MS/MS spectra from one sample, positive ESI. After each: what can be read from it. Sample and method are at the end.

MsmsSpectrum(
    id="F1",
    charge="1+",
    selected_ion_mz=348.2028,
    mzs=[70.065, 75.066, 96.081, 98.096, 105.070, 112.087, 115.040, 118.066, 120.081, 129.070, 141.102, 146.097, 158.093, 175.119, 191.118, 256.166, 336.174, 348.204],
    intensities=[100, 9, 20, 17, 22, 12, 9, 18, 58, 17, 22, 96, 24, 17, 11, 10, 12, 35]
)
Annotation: Ion formula C17H26N5O3+; adduct and structure open. Likely class: Carboxylic acids and derivatives. tR 356 s. Collision energy 50.
Peak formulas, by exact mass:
- 348.204: precursor
- 191.118: C11H15N2O+ loss of C6H11N3O2
- 175.119: C6H15N4O2+ loss of C11H11NO
- 158.093: C6H12N3O2+ loss of C11H14N2O
- 146.097: C10H12N+
- 141.102: C7H13N2O+
- 129.070: C10H9+
- 120.081: C8H10N+
- 118.066: C8H8N+
- 115.040: C5H7O3+
- 112.087: C5H10N3+
- 105.070: C8H9+
- 98.096: C6H12N+
- 96.081: C6H10N+
- 70.065: C4H8N+

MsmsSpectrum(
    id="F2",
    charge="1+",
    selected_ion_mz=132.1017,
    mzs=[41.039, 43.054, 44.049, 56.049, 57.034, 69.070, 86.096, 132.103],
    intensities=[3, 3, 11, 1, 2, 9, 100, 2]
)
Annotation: Level 3: C6H13NO2 | [M+H]+ | Leucine or isomer | CC(C)CC(N)C(=O)O The isomer Norleucine (CCCCC(N)C(=O)O) fits about as well. Belongs to Organic acids and derivatives / Carboxylic acids and derivatives. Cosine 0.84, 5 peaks. tR 354 s. Collision energy 50.
Peak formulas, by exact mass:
- 132.103: precursor
- 86.096: C5H12N+ loss of CH2O2
- 69.070: C5H9+ loss of CH5NO2
- 44.049: C2H6N+ loss of C4H8O2
- 43.054: C3H7+ loss of C3H7NO2
- 41.039: C3H5+ loss of C3H9NO2

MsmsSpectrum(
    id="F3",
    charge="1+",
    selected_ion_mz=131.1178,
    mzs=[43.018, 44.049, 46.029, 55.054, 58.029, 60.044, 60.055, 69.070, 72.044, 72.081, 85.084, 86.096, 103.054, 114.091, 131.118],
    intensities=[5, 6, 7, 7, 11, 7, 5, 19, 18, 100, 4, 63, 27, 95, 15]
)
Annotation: C6H15N2O+; most likely C6H14N2O as [M+H]+. No structure assigned. Likely class: Carboxylic acids and derivatives. tR 357 s. Collision energy 50.
Peak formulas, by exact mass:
- 131.118: precursor
- 114.091: C6H12NO+ loss of NH3
- 86.096: C5H12N+ loss of CH3NO
- 72.081: C4H10N+ loss of C2H5NO
- 72.044: C3H6NO+ loss of C3H9N
- 69.070: C5H9+ loss of CH6N2O
- 60.044: C2H6NO+ loss of C4H9N
- 58.029: C2H4NO+ loss of C4H11N
- 55.054: C4H7+ loss of C2H8N2O
- 46.029: CH4NO+ loss of C5H11N
- 44.049: C2H6N+ loss of C4H9NO
- 43.018: C2H3O+ loss of C4H12N2
Ranked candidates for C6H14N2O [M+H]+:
- N-acetylputrescine, CC(=O)NCCCCN (0.12)
- N-(5-aminopentyl)formamide, NCCCCCNC=O (0.04)
- something else (0.84)

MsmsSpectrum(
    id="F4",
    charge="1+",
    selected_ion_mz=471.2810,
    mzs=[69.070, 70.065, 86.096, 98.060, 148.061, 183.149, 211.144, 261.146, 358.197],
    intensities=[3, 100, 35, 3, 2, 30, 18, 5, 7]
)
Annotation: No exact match. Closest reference: diprotin A, CCC(C)C(N)C(=O)N1CCCC1C(=O)NC(C(=O)O)C(C)CC ([M+H]+ 342.2387), shifted by +129.0426 (+C5H7NO3). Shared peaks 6, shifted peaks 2. Likely C22H38N4O7, observed as [M+H]+. The formula is firmer than the structure. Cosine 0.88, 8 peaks. tR 354 s. Collision energy 50.
Peak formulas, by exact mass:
- 358.197: C16H28N3O6+ loss of C6H11NO
- 211.144: C11H19N2O2+
- 183.149: C10H19N2O+
- 98.060: C5H8NO+
- 86.096: C5H12N+
- 70.065: C4H8N+
- 69.070: C5H9+

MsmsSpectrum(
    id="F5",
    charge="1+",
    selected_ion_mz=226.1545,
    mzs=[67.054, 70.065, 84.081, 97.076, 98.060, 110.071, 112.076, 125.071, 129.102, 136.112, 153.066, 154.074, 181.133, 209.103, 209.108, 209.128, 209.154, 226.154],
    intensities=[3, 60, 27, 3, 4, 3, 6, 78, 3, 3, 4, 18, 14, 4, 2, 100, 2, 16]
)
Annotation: C11H20N3O2+; most likely C11H19N3O2 as [M+H]+. No structure assigned. Likely class: Carboxylic acids and derivatives. tR 355 s. Collision energy 50.
Peak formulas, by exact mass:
- 226.154: precursor
- 209.128: C11H17N2O2+ loss of NH3
- 181.133: C10H17N2O+ loss of CH3NO
- 154.074: C7H10N2O2+•
- 125.071: C6H9N2O+ loss of C5H11NO
- 112.076: C6H10NO+ loss of C5H10N2O
- 84.081: C5H10N+ loss of C6H10N2O2
- 70.065: C4H8N+ loss of C7H12N2O2
Ranked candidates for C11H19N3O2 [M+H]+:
- NCCCCC1NC(=O)C2CCCN2C1=O (0.30)
- something else (0.70)

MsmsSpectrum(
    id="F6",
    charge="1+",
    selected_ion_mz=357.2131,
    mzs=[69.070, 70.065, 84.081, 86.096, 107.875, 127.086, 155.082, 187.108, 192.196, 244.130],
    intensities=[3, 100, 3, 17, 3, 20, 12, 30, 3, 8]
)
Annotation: C16H29N4O5+; most likely C16H28N4O5 as [M+H]+. No structure assigned. Likely class: Polypeptides. tR 355 s. Collision energy 50.
Peak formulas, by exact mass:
- 244.130: C10H18N3O4+ loss of C6H11NO
- 187.108: C8H15N2O3+ loss of C8H14N2O2
- 155.082: C7H11N2O2+
- 127.086: C6H11N2O+
- 86.096: C5H12N+
- 70.065: C4H8N+
Ranked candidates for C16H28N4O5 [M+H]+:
- CCC(C)C(N)C(=O)NCC(=O)N1CCCC1C(=O)NC(C)C(=O)O (in silico) (0.20)
- something else (0.80)

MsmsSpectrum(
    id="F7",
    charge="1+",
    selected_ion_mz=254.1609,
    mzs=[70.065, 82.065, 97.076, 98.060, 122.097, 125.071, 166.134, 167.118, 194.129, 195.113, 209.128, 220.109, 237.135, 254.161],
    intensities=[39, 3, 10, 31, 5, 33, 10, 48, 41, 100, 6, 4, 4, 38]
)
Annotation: Ion formula C11H20N5O2+; adduct and structure open. Likely class: Carboxylic acids and derivatives. tR 355 s. Collision energy 50.
Peak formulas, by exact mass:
- 254.161: precursor
- 237.135: C11H17N4O2+ loss of NH3
- 195.113: C10H15N2O2+ loss of CH5N3
- 194.129: C10H16N3O+ loss of CH4N2O
- 167.118: C9H15N2O+ loss of C2H5N3O
- 166.134: C9H16N3+ loss of C2H4N2O2
- 125.071: C6H9N2O+ loss of C5H11N3O
- 122.097: C8H12N+ loss of C3H8N4O2
- 98.060: C5H8NO+ loss of C6H12N4O
- 97.076: C5H9N2+ loss of C6H11N3O2
- 70.065: C4H8N+ loss of C7H12N4O2

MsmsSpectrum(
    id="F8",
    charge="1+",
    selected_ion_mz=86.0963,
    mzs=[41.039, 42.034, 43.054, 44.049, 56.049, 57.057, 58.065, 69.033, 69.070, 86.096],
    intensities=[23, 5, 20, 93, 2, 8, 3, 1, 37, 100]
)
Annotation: Ion formula C5H12N+; adduct and structure open. Possibly formed in the source. tR 356 s. Collision energy 50.
Peak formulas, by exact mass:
- 86.096: precursor
- 69.070: C5H9+ loss of NH3
- 44.049: C2H6N+ loss of C3H6
- 43.054: C3H7+ loss of C2H5N
- 42.034: C2H4N+ loss of C3H8
- 41.039: C3H5+ loss of C2H7N

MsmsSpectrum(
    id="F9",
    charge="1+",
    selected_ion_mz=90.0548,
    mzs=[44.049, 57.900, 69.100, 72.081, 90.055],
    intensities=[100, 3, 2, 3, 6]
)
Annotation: Ion formula C3H8NO2+; adduct and structure open. Possibly formed in the source. tR 355 s. Collision energy 50.
Peak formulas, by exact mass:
- 90.055: precursor
- 44.049: C2H6N+ loss of CH2O2

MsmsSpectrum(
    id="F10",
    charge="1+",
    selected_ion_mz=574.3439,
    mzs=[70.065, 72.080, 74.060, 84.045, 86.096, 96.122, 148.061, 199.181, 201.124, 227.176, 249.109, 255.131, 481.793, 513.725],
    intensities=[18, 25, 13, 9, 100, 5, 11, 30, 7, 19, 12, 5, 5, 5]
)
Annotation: C26H48N5O9+; most likely C26H47N5O9 as [M+H]+. No structure assigned. tR 354 s. Collision energy 50.
Peak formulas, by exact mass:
- 249.109: C9H17N2O6+
- 227.176: C12H23N2O2+
- 201.124: C9H17N2O3+
- 199.181: C11H23N2O+
- 148.061: C5H10NO4+
- 86.096: C5H12N+
- 84.045: C4H6NO+
- 74.060: C3H8NO+
- 72.080: C4H10N+
- 70.065: C4H8N+

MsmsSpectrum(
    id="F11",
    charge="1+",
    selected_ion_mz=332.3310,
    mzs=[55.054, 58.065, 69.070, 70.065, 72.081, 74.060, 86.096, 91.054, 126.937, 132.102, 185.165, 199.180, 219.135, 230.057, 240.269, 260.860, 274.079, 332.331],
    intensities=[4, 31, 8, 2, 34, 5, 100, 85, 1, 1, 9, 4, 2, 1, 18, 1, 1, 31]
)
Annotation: C23H42N+; most likely C23H42N as [M]+. No structure assigned. Likely class: Benzene and substituted derivatives. tR 357 s. Collision energy 50.
Peak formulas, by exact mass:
- 332.331: precursor
- 240.269: C16H34N+ loss of C7H8
- 91.054: C7H7+
- 86.096: C5H12N+
- 72.081: C4H10N+
- 69.070: C5H9+
- 58.065: C3H8N+
- 55.054: C4H7+
Ranked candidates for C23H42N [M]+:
- benzyl-dodecyl-diethylazanium, CCCCCCCCCCCC[N+](CC)(CC)Cc1ccccc1 (0.17)
- Benzyl-dimethyl-tetradecylammonium, CCCCCCCCCCCCCC[N+](C)(C)Cc1ccccc1 (0.07)
- something else (0.76)

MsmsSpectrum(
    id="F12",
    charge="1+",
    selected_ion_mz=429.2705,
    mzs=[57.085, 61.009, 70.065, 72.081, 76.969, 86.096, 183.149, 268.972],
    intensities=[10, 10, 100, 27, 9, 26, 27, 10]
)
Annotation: C20H37N4O6+; most likely C20H36N4O6 as [M+H]+. No structure assigned. Likely class: Polypeptides. tR 356 s. Collision energy 50.
Peak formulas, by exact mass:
- 183.149: C10H19N2O+
- 86.096: C5H12N+
- 72.081: C4H10N+
- 70.065: C4H8N+
Ranked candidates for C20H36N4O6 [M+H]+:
- CCC(C)C(NC(=O)C1CCCN1C(=O)C(N)C(C)C)C(=O)NC(C(=O)O)C(C)O (in silico) (0.08)
- CC(C)CC(NC(=O)C1CCCN1C(=O)C(N)C(C)C)C(=O)NC(C(=O)O)C(C)O (in silico) (0.04)
- something else (0.88)

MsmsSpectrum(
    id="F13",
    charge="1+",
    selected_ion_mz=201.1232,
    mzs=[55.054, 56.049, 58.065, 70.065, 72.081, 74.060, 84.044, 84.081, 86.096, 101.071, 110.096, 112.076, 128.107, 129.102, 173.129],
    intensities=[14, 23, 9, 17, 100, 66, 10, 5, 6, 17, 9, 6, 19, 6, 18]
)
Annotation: Ion formula C9H17N2O3+; adduct and structure open. tR 357 s. Collision energy 50.
Peak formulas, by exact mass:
- 173.129: C8H17N2O2+ loss of CO
- 129.102: C6H13N2O+ loss of C3H4O2
- 128.107: C7H14NO+ loss of C2H3NO2
- 112.076: C6H10NO+ loss of C3H7NO2
- 110.096: C7H12N+ loss of C2H5NO3
- 101.071: C4H9N2O+ loss of C5H8O2
- 86.096: C5H12N+ loss of C4H5NO3
- 84.081: C5H10N+ loss of C4H7NO3
- 84.044: C4H6NO+ loss of C5H11NO2
- 74.060: C3H8NO+ loss of C6H9NO2
- 72.081: C4H10N+ loss of C5H7NO3
- 70.065: C4H8N+ loss of C5H9NO3
- 58.065: C3H8N+ loss of C6H9NO3
- 56.049: C3H6N+ loss of C6H11NO3
- 55.054: C4H7+ loss of C5H10N2O3

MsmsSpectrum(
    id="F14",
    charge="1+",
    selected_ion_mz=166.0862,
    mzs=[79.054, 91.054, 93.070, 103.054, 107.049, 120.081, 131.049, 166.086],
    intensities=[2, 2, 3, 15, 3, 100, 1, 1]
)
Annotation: Phenylalanine, C9H11NO2, [M+H]+, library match (level 2). SMILES NC(Cc1ccccc1)C(=O)O. Class: Organic acids and derivatives / Carboxylic acids and derivatives. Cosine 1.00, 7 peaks. tR 356 s. Collision energy 50.
Peak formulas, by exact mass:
- 166.086: precursor
- 131.049: C9H7O+ loss of H2O + NH3
- 120.081: C8H10N+ loss of CH2O2
- 107.049: C7H7O+ loss of C2H5NO
- 103.054: C8H7+ loss of CH5NO2
- 93.070: C7H9+ loss of C2H3NO2
- 91.054: C7H7+ loss of C2H5NO2
- 79.054: C6H7+ loss of C3H5NO2

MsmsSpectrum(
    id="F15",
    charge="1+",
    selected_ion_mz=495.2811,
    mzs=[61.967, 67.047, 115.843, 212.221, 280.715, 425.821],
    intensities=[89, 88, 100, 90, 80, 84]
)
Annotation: Unknown. tR 357 s. Collision energy 50.

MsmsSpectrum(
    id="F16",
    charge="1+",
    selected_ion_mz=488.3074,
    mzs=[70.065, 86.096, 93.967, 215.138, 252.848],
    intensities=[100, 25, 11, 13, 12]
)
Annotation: Ion formula C22H42N5O7+; adduct and structure open. Another ion of the same compound would help confirm this. tR 356 s. Collision energy 50.
Peak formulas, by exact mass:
- 86.096: C5H12N+
- 70.065: C4H8N+

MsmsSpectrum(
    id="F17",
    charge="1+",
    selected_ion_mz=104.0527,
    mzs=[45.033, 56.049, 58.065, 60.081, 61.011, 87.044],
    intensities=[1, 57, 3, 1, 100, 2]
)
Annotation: Ion formula C4H10NS+; adduct and structure open. Possibly formed in the source. tR 356 s. Collision energy 50.
Peak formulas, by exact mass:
- 61.011: C2H5S+ loss of C2H5N
- 56.049: C3H6N+ loss of CH4S

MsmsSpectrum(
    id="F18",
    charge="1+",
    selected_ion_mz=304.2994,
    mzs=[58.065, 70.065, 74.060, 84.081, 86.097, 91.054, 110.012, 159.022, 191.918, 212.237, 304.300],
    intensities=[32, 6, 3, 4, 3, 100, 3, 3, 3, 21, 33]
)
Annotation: Ion formula C21H38N+; adduct and structure open. Likely class: Benzene and substituted derivatives. tR 356 s. Collision energy 50.
Peak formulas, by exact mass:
- 304.300: precursor
- 212.237: C14H30N+ loss of C7H8
- 91.054: C7H7+
- 70.065: C4H8N+
- 58.065: C3H8N+

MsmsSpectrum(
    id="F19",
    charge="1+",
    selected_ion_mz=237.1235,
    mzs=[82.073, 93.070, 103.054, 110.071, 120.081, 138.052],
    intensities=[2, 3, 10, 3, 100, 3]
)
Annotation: C12H17N2O3+; most likely C12H16N2O3 as [M+H]+. No structure assigned. Likely class: Carboxylic acids and derivatives. tR 357 s. Collision energy 50.
Peak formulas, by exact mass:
- 120.081: C8H10N+ loss of C4H7NO3
- 103.054: C8H7+ loss of C4H10N2O3

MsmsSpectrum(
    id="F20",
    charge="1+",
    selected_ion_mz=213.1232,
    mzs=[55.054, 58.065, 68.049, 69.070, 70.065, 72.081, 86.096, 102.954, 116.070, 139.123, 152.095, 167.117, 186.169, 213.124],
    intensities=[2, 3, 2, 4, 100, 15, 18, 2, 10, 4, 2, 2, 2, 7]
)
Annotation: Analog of Pro-ile (CCC(C)C(NC(=O)C1CCCN1)C(=O)O); mass difference -16.0313, -CH4. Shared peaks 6, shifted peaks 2. So [M+H]+ of C10H16N2O3. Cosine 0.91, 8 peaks. tR 356 s. Collision energy 50.
Peak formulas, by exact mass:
- 213.124: precursor
- 167.117: C9H15N2O+ loss of CH2O2
- 116.070: C5H10NO2+ loss of C5H7NO
- 86.096: C5H12N+ loss of C5H5NO3
- 72.081: C4H10N+ loss of C6H7NO3
- 70.065: C4H8N+ loss of C6H9NO3
- 69.070: C5H9+ loss of C5H8N2O3
- 68.049: C4H6N+ loss of C6H11NO3
- 55.054: C4H7+ loss of C6H10N2O3

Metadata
Acquired on: Thermo Orbitrap Exploris 240
Run type: pooled QC
Sample: material: Bacterial cells
Project: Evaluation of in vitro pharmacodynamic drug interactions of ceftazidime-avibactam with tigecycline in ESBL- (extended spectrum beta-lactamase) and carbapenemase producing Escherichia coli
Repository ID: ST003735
